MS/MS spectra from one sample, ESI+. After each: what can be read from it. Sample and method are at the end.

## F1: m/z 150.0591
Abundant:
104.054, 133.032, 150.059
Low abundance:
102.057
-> Methionine, CSCCC(N)C(=O)O; C5H11NO2S, [M+H]+. No standard was run. Class: Carboxylic acids and derivatives. Confidence 0.91. Elutes at 22 s.
Candidates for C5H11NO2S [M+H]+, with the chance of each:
  Methionine, CSCCC(N)C(=O)O (91%)
  none of these (9%)
Assigned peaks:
  150.059 precursor
  133.032 C5H9O2S+ (loss of NH3)
  104.054 C4H10NS+ (loss of CH2O2)

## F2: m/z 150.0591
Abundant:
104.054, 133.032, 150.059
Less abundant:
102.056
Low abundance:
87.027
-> Methionine, CSCCC(N)C(=O)O; C5H11NO2S, [M+H]+. No standard was run. Class: Carboxylic acids and derivatives. Confidence 0.91. Elutes at 23 s.
Candidates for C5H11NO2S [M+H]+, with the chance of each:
  Methionine, CSCCC(N)C(=O)O (91%)
  none of these (9%)
Assigned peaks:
  150.059 precursor
  133.032 C5H9O2S+ (loss of NH3)
  104.054 C4H10NS+ (loss of CH2O2)
  102.056 C4H8NO2+ (loss of CH4S)
  87.027 C4H7S+ (loss of CH5NO2)

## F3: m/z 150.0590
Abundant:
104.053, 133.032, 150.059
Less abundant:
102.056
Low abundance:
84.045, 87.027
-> Methionine, CSCCC(N)C(=O)O; C5H11NO2S, [M+H]+. No standard was run. Class: Carboxylic acids and derivatives. Confidence 0.91. Elutes at 24 s.
Candidates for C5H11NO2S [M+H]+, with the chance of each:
  Methionine, CSCCC(N)C(=O)O (91%)
  none of these (9%)
Assigned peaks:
  150.059 precursor
  133.032 C5H9O2S+ (loss of NH3)
  104.053 C4H10NS+ (loss of CH2O2)
  102.056 C4H8NO2+ (loss of CH4S)

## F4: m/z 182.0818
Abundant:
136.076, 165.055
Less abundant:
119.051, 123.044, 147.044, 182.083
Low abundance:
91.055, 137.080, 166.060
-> Level 2: Tyrosine | C9H11NO3 | [M+H]+ | NC(Cc1ccc(O)cc1)C(=O)O. Belongs to Carboxylic acids and derivatives. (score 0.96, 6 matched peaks). Elutes at 25 s.
Assigned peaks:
  182.083 precursor
  165.055 C9H9O3+ (loss of NH3)
  147.044 C9H7O2+ (loss of H2O + NH3)
  136.076 C8H10NO+ (loss of CH2O2)
  123.044 C7H7O2+ (loss of C2H5NO)
  91.055 C7H7+ (loss of C2H5NO3)

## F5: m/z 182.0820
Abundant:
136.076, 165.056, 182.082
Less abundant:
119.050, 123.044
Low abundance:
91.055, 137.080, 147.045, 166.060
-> Putatively Tyrosine (C9H11NO3, [M+H]+): NC(Cc1ccc(O)cc1)C(=O)O. Compound class: Organic acids and derivatives / Carboxylic acids and derivatives. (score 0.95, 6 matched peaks). Elutes at 26 s.
Assigned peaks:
  182.082 precursor
  165.056 C9H9O3+ (loss of NH3)
  147.045 C9H7O2+ (loss of H2O + NH3)
  136.076 C8H10NO+ (loss of CH2O2)
  123.044 C7H7O2+ (loss of C2H5NO)
  119.050 C8H7O+ (loss of CH5NO2)
  91.055 C7H7+ (loss of C2H5NO3)

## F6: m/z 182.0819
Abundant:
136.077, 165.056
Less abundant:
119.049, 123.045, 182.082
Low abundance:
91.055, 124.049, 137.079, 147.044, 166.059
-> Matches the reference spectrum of Tyrosine. Formula C9H11NO3, ion [M+H]+, structure NC(Cc1ccc(O)cc1)C(=O)O. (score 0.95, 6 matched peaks). Elutes at 27 s.
Assigned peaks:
  182.082 precursor
  165.056 C9H9O3+ (loss of NH3)
  147.044 C9H7O2+ (loss of H2O + NH3)
  136.077 C8H10NO+ (loss of CH2O2)
  123.045 C7H7O2+ (loss of C2H5NO)
  119.049 C8H7O+ (loss of CH5NO2)
  91.055 C7H7+ (loss of C2H5NO3)

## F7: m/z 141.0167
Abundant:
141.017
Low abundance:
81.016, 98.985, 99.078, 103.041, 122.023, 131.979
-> Unassigned. Elutes at 27 s.

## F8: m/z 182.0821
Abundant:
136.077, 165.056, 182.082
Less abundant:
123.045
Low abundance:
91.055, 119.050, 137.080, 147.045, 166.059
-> Level 2: Tyrosine | C9H11NO3 | [M+H]+ | NC(Cc1ccc(O)cc1)C(=O)O. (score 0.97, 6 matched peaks). Elutes at 32 s.
Assigned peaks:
  182.082 precursor
  165.056 C9H9O3+ (loss of NH3)
  147.045 C9H7O2+ (loss of H2O + NH3)
  136.077 C8H10NO+ (loss of CH2O2)
  123.045 C7H7O2+ (loss of C2H5NO)
  119.050 C8H7O+ (loss of CH5NO2)
  91.055 C7H7+ (loss of C2H5NO3)

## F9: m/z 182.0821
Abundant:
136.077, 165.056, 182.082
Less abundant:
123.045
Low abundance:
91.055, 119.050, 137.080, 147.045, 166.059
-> [M+H]+ of Tyrosine (C9H11NO3); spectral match. NC(Cc1ccc(O)cc1)C(=O)O. Belongs to Organic acids and derivatives > Carboxylic acids and derivatives. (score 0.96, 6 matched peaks). Elutes at 33 s.
Assigned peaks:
  182.082 precursor
  165.056 C9H9O3+ (loss of NH3)
  147.045 C9H7O2+ (loss of H2O + NH3)
  136.077 C8H10NO+ (loss of CH2O2)
  123.045 C7H7O2+ (loss of C2H5NO)
  119.050 C8H7O+ (loss of CH5NO2)
  91.055 C7H7+ (loss of C2H5NO3)

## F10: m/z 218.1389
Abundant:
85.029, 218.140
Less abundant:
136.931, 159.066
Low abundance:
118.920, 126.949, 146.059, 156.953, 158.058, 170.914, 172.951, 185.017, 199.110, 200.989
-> Composition C10H20NO4+; not identified further. Confidence 0.96. Elutes at 48 s.
Assigned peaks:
  218.140 precursor
  159.066 C7H11O4+ (loss of C3H9N)
  85.029 C4H5O2+

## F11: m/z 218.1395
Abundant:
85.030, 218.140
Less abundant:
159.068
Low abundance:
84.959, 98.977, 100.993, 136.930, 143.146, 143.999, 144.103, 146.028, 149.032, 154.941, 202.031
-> Composition C10H20NO4+; not identified further. Confidence 0.94. Elutes at 49 s.
Assigned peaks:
  218.140 precursor
  144.103 C7H14NO2+ (loss of C3H6O2)
  85.030 C4H5O2+

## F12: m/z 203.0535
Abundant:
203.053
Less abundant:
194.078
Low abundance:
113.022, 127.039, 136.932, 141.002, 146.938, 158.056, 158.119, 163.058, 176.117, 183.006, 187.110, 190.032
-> Unassigned. Elutes at 50 s.

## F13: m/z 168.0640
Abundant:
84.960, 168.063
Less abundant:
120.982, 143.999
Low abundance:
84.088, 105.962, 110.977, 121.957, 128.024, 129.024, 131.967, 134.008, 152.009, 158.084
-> No annotation. Elutes at 56 s.

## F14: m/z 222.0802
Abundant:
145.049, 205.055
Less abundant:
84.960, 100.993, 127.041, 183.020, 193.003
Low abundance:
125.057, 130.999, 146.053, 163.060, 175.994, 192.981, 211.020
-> Unassigned. Elutes at 56 s.

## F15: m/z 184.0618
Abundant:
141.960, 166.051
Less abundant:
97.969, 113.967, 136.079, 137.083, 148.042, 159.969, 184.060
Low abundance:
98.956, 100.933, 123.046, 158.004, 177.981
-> No confident match or formula. Elutes at 57 s.

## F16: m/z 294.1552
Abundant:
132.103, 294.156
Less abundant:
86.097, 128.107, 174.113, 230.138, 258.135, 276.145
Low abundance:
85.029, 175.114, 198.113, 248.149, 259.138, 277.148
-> C12H24NO7+; most likely C12H23NO7 as [M+H]+. No structure assigned. Class: Carboxylic acids and derivatives. Confidence 0.97. Elutes at 66 s.
Assigned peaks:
  294.156 precursor
  276.145 C12H22NO6+ (loss of H2O)
  258.135 C12H20NO5+ (loss of 2 H2O)
  198.113 C10H16NO3+ (loss of C2H8O4)
  174.113 C8H16NO3+
  132.103 C6H14NO2+
  128.107 C7H14NO+
  86.097 C5H12N+
  85.029 C4H5O2+

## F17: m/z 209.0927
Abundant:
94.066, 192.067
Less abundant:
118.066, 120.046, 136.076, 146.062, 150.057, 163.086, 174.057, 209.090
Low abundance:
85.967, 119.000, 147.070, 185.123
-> Kynurenine, Nc1ccccc1C(=O)CC(N)C(=O)O; C10H12N2O3, [M+H]+. No standard was run. Class: Organooxygen compounds. Confidence 0.93. Elutes at 69 s.
Candidates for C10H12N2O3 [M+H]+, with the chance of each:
  Kynurenine, Nc1ccccc1C(=O)CC(N)C(=O)O (93%)
  none of these (7%)
Assigned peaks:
  192.067 C10H10NO3+ (loss of NH3)
  174.057 C10H8NO2+ (loss of H2O + NH3)
  146.062 C9H8NO+ (loss of CH5NO2)
  136.076 C8H10NO+ from *CC(=O)c1ccccc1N
  118.066 C8H8N+ (loss of C2H5NO3)
  94.066 C6H8N+ from *c1ccccc1N

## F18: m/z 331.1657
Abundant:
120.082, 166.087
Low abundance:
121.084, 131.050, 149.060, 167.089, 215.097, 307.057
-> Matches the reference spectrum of Phenylalanine. Formula C9H11NO2, ion [2M+H]+, structure c1ccccc1CC(N)C(=O)O. Compound class: Organic acids and derivatives > Carboxylic acids and derivatives. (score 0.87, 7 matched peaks). Elutes at 75 s.
Assigned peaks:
  166.087 C9H12NO2+
  149.060 C9H9O2+ from *C(Cc1ccccc1)C(=O)O
  131.050 C9H7O+
  120.082 C8H10N+ phenylalanine immonium

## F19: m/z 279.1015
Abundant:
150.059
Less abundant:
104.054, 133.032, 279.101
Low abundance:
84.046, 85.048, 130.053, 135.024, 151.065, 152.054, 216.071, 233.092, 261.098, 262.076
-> [M+H]+ of C10H18N2O5S. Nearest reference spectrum gamma-Glutamylmethionine, CSCCC(N=C(O)CCC(N)C(=O)O)C(=O)O; the fit is partial, so an isomer is as likely. Compound class: Organic acids and derivatives > Carboxylic acids and derivatives. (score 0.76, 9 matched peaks). Elutes at 78 s.
Assigned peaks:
  279.101 precursor
  262.076 C10H16NO5S+ (loss of NH3)
  216.071 C9H14NO3S+ (loss of CH5NO2)
  150.059 C5H12NO2S+
  133.032 C5H9O2S+
  104.054 C4H10NS+

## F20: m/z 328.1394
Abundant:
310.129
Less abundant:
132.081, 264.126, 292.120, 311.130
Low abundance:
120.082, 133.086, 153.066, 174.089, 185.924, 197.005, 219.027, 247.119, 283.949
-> Composition C15H22NO7+; not identified further. Confidence 0.95. Elutes at 97 s.
Assigned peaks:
  310.129 C15H20NO6+ (loss of H2O)
  292.120 C15H18NO5+ (loss of 2 H2O)
  247.119 C11H19O6+ (loss of C4H3NO)
  132.081 C9H10N+
  120.082 C8H10N+

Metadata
Source: Mus musculus
MS platform: maXis 4G
Setting: germ-free
Extract: methanol
Material: peripheral blood plasma
Dose: undiluted
Data set: GF vs SPF murine portal peripheral blood
